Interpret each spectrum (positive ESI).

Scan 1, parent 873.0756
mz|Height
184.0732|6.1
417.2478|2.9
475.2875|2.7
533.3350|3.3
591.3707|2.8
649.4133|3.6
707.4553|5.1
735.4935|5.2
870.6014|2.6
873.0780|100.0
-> Not annotated. Retention time: 10.9 min.

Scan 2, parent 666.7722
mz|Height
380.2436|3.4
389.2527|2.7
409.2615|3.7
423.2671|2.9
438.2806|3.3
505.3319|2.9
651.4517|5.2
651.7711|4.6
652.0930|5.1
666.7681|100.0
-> No annotation. Retention time: 11.7 min.

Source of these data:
Source given for the study: food metagenome
MS platform: maXis
Setting: solid material, frozen
Material: Herring_raw
Method: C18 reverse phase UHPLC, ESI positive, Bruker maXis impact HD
Extract: ethanol-water (19:1)
Dataset: GFOP - Food - Beverage - Data set 1
